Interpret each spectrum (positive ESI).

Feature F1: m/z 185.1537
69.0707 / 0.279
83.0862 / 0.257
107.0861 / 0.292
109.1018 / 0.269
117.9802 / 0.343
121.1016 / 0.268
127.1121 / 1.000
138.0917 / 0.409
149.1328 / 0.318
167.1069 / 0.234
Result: Likely formula C11H20O2 ([M+H]+, ion C11H21O2+). Eluted at 856 s.

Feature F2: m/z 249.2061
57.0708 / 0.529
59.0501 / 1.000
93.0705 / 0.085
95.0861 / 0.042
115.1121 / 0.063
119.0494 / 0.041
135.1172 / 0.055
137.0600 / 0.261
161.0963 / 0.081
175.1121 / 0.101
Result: Likely formula C13H28O4 ([M+H]+, ion C13H29O4+). Likely class: Organooxygen compounds. Eluted at 856 s.

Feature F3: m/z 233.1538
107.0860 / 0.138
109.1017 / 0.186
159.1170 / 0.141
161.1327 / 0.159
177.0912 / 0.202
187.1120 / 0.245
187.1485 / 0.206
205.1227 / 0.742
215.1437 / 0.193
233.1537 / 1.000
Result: Composition C15H21O2+; not identified further. Eluted at 856 s.

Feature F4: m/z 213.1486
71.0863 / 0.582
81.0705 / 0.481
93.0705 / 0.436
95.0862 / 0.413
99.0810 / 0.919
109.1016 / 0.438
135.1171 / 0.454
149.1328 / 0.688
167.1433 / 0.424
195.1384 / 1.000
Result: Composition C12H21O3+; not identified further. Eluted at 857 s.

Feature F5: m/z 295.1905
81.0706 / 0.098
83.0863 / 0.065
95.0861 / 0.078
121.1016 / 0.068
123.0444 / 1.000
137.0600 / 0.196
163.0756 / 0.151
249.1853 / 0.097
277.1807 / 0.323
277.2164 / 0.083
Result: Likely formula C17H26O4 ([M+H]+, ion C17H27O4+). Eluted at 858 s.
Candidates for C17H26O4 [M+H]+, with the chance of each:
O=C(O)CCCCCCCCCCc1cc(O)cc(O)c1 (in silico) (0.17)
11-(3,4-dihydroxyphenyl)undecanoic acid, O=C(O)CCCCCCCCCCc1ccc(O)c(O)c1 (0.08)
not listed (0.75)

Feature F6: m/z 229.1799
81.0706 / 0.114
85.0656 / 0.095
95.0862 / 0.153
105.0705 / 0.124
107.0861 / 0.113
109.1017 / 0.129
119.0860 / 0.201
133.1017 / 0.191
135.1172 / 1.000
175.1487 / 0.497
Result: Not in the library, but it fragments like 12-Hydroxy lauric acid (O=C(O)CCCCCCCCCCCO) offset by +12.0000 = +C. Ion C13H25O3+, neutral C13H24O3. Treat the relationship as a lead only. Eluted at 858 s.

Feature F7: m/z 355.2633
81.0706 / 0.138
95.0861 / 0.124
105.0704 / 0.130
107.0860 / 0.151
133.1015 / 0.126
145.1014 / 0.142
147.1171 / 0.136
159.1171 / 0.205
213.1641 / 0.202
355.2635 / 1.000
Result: Composition C24H35O2+; not identified further. Possibly formed in the source. Eluted at 859 s.

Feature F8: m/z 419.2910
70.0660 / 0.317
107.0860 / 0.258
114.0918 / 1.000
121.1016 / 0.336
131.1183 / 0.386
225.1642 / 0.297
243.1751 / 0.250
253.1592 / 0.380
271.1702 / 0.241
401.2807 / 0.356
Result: Composition C24H39N2O4+; not identified further. Eluted at 861 s.

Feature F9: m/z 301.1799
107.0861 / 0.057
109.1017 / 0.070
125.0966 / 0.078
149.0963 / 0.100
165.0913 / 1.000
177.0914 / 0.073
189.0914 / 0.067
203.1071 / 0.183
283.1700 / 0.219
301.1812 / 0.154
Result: Composition C19H25O3+; not identified further. Eluted at 861 s.

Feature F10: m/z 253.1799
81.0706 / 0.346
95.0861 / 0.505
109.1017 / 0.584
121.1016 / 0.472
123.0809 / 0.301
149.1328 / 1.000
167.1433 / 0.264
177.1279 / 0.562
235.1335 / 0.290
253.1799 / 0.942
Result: Level 3: related to the [M+H-2H2O]+ ion of Dihydroartemisinin, CC1CCC2C(C)C(O)OC3OC4(C)CCC1C32OO4, with +H4 (+4.0313 Da). Ion formula C15H25O3+. The scaffold is a hypothesis. Eluted at 861 s.

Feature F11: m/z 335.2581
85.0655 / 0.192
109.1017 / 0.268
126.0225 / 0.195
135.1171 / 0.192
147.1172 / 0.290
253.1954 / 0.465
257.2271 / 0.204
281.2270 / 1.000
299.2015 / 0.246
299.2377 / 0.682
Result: Likely formula C21H34O3 ([M+H]+, ion C21H35O3+). Eluted at 861 s.
Candidates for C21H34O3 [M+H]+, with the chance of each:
CC(=O)C1CCC2C3CC(O)C4CC(O)CCC4(C)C3CCC12C (0.17)
5alpha-pregnan-3alpha,11beta-diol-20-one, CC(=O)C1CCC2C3CCC4CC(O)CCC4(C)C3C(O)CC12C (0.15)
CC(=O)C1(O)CCC2C3CCC4CC(O)CCC4(C)C3CCC21C (0.12)
3alpha,12alpha-Dihydroxy-5beta-pregnan-20-one, CC(=O)C1CCC2C3CCC4CC(O)CCC4(C)C3CC(O)C12C (0.09)
CC(=O)C1CC(O)C2C3CCC4CCCCC4(C)C3CC(O)C12C (0.04)
not listed (0.43)

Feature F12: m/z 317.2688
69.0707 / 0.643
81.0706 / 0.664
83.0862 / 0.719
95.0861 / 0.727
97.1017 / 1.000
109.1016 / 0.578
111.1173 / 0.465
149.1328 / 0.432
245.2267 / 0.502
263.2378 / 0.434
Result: Likely formula C18H36O4 ([M+H]+, ion C18H37O4+). Eluted at 861 s.

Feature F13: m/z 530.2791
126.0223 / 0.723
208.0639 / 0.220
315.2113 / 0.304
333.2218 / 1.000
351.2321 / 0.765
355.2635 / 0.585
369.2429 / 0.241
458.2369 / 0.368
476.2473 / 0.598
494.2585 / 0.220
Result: Likely formula C26H43NO8S ([M+H]+, ion C26H44NO8S+). Likely class: Steroids and steroid derivatives. Eluted at 862 s.
Candidates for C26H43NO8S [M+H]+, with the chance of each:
CC(C=CC(=O)NCCS(=O)(=O)O)C1CCC2C3C(O)C(O)C4CC(O)CCC4(C)C3CC(O)C12C (0.27)
CC(C=CC(=O)NCCS(=O)(=O)O)C1CCC2C3C(O)C(O)C4CC(O)C(O)CC4(C)C3CCC12C (in silico) (0.03)
not listed (0.70)

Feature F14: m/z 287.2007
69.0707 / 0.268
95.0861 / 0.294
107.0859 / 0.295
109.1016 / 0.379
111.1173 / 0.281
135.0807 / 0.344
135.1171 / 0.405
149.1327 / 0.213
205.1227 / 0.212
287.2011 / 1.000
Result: Composition C19H27O2+; not identified further. Eluted at 862 s.

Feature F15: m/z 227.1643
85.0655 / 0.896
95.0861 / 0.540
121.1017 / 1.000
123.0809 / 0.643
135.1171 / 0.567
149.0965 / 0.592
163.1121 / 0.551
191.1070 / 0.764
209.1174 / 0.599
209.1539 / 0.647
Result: Likely formula C13H22O3 ([M+H]+, ion C13H23O3+). Eluted at 862 s.

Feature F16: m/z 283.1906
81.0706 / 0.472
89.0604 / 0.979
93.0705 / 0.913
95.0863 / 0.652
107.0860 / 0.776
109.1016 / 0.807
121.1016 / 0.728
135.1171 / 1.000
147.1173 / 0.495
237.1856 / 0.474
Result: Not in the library, but it fragments like 1-methyl-4-(6-methylhept-5-en-2-yl)-2,3-dioxabicyclo[2.2.2]oct-5-ene (CC(C)=CCCC(C)C12C=CC(C)(CC1)OO2) offset by +46.0055 = +CH2O2. Likely C16H26O4, observed as [M+H]+. The scaffold is a hypothesis. Eluted at 862 s.

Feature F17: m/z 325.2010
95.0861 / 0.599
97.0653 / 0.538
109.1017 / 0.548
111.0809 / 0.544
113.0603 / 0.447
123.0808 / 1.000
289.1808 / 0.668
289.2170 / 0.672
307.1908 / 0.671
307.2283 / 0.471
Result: Composition C18H29O5+; not identified further. Eluted at 865 s.

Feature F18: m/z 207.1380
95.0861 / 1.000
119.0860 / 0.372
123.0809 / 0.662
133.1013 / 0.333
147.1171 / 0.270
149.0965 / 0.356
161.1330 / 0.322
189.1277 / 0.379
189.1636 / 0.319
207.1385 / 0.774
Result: Composition C13H19O2+; not identified further. Eluted at 865 s.

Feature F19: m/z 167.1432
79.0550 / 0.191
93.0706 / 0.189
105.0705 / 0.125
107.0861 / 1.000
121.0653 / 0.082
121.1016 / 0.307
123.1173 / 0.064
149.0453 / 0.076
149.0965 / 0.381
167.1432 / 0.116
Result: Composition C11H19O+; not identified further. Eluted at 867 s.

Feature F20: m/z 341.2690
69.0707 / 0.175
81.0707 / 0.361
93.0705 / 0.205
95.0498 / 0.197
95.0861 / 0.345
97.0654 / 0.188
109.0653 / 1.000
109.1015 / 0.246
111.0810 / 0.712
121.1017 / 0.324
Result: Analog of methyl (2E,4E,8E)-7,13-dihydroxy-4,8,12-trimethyltetradeca-2,4,8-trienoate (COC(=O)C=CC(C)=CCC(O)C(C)=CCCC(C)C(C)O); mass difference +30.0470, +C2H6. Ion C20H37O4+, neutral C20H36O4. The formula is firmer than the structure. Eluted at 867 s.

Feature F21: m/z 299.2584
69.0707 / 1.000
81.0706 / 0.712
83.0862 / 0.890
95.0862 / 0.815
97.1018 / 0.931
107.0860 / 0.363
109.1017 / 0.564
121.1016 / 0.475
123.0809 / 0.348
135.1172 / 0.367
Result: Composition C18H35O3+; not identified further. Eluted at 868 s.

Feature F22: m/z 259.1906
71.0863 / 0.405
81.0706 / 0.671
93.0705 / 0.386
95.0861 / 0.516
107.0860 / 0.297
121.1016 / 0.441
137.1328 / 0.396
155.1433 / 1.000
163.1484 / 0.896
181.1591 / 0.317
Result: Likely formula C14H26O4 ([M+H]+, ion C14H27O4+). Eluted at 869 s.
Candidates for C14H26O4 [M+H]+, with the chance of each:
CCCCCCCCCC(=O)CC(O)CC(=O)O (in silico) (0.17)
not listed (0.83)

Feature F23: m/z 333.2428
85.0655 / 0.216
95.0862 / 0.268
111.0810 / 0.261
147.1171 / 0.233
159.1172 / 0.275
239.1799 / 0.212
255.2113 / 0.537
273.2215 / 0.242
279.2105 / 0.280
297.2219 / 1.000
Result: Likely formula C21H32O3 ([M+H]+, ion C21H33O3+). Likely class: Steroids and steroid derivatives. Eluted at 869 s.
Candidates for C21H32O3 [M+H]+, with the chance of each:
11alpha-Hydroxy-5beta-pregnane-3,20-dione, CC(=O)C1CCC2C3CCC4CC(=O)CCC4(C)C3C(O)CC12C (0.30)
CC(=O)C1CCC2C3CCC4CC(O)CCC4(C)C3C3OC3C12C (0.13)
12-hydroxypregnane-3,20-dione, CC(=O)C1CCC2C3CCC4CC(=O)CCC4(C)C3CC(O)C12C (0.05)
5beta-dihydrodeoxycorticosterone, CC12CCC(=O)CC1CCC1C2CCC2(C)C(C(=O)CO)CCC12 (0.03)
not listed (0.49)

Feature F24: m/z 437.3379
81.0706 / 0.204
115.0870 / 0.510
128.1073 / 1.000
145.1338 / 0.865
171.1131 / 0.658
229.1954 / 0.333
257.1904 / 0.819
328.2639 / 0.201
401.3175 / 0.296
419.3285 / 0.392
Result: Likely formula C25H44N2O4 ([M+H]+, ion C25H45N2O4+). Eluted at 869 s.

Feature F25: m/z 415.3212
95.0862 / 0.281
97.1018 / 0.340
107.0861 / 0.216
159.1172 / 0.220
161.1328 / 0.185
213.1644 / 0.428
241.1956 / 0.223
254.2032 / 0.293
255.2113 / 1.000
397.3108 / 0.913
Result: Composition C27H43O3+; not identified further. Likely class: Steroids and steroid derivatives. Eluted at 869 s.

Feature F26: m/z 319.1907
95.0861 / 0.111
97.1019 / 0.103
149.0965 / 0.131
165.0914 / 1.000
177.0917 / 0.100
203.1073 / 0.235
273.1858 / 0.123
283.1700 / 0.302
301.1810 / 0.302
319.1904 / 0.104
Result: Composition C19H27O4+; not identified further. Eluted at 871 s.

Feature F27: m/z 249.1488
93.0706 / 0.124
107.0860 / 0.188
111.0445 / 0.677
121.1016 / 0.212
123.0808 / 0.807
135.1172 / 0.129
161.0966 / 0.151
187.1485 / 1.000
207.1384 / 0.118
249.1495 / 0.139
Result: Composition C15H21O3+; not identified further. Eluted at 871 s.

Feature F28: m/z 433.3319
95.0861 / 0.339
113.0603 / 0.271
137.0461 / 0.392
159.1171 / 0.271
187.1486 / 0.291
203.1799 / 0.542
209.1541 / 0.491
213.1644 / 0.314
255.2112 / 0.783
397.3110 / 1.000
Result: Composition C27H45O4+; not identified further. Likely class: Steroids and steroid derivatives. Eluted at 871 s.
Candidates, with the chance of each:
CC(CCCC(C)C1C(O)CC2C3C(O)CC4CC(O)CCC4(C)C3CCC21C)C(=O)O as [M+H-H2O]+ (0.08)
3beta,4beta-dihydroxycholest-5-en-26-oate, CC(CCCC(C)C1CCC2C3CC=C4C(O)C(O)CCC4(C)C3CCC12C)C(=O)O as [M+H]+ (0.05)
CC(CCC(O)C(C)C1CCC2C3C(O)CC4CC(O)CCC4(C)C3CCC12C)C(=O)O as [M+H-H2O]+ (in silico) (0.04)
1beta,3alpha,7alpha-trihydroxy-5beta-cholestan-26-oic acid, CC(CCCC(C)C1CCC2C3C(O)CC4CC(O)CC(O)C4(C)C3CCC12C)C(=O)O as [M+H-H2O]+ (0.04)
3alpha,12alpha,22-Trihydroxy-5beta-cholestan-26-oic acid, CC(CCC(O)C(C)C1CCC2C3CCC4CC(O)CCC4(C)C3CC(O)C12C)C(=O)O as [M+H-H2O]+ (0.03)
not listed (0.76)

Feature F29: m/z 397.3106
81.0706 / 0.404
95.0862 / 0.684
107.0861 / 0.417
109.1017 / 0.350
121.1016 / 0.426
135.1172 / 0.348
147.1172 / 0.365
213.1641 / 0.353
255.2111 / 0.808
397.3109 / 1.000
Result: Composition C27H41O2+; not identified further. Likely class: Steroids and steroid derivatives. Possibly an in-source product of F25. Eluted at 872 s.

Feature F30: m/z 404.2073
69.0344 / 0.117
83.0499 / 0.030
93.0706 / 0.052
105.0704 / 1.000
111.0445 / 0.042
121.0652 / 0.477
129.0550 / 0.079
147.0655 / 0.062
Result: Likely formula C22H26O6 ([M+NH4]+, ion C22H30NO6+). Eluted at 872 s.
Candidates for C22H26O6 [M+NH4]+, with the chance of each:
Cc1ccc(C2OC3COC(c4ccc(C)cc4)OC3C(C(O)CO)O2)cc1 (0.47)
Cc1ccc(C2OCC(C(O)C(O)C3COC(c4ccc(C)cc4)O3)O2)cc1 (0.09)
Cc1ccccc1C1OC2COC(c3ccccc3C)OC2C(C(O)CO)O1 (0.04)
Cc1ccc(C2OCC(C3OC(c4ccc(C)cc4)OC3C(O)CO)O2)cc1 (0.03)
not listed (0.37)

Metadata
Organism or sample type: Mus musculus
Mass spectrometer: Q-Exactive
Preparation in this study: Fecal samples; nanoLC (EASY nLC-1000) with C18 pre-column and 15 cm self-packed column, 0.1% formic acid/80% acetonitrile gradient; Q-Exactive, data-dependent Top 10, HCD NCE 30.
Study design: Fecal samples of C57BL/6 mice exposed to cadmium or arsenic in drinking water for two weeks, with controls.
Sample: method: nanoLC Q-Exactive positive DDA; strain: C57BL/6; material: feces; medium: drinking water; time: 2 weeks exposure
Project: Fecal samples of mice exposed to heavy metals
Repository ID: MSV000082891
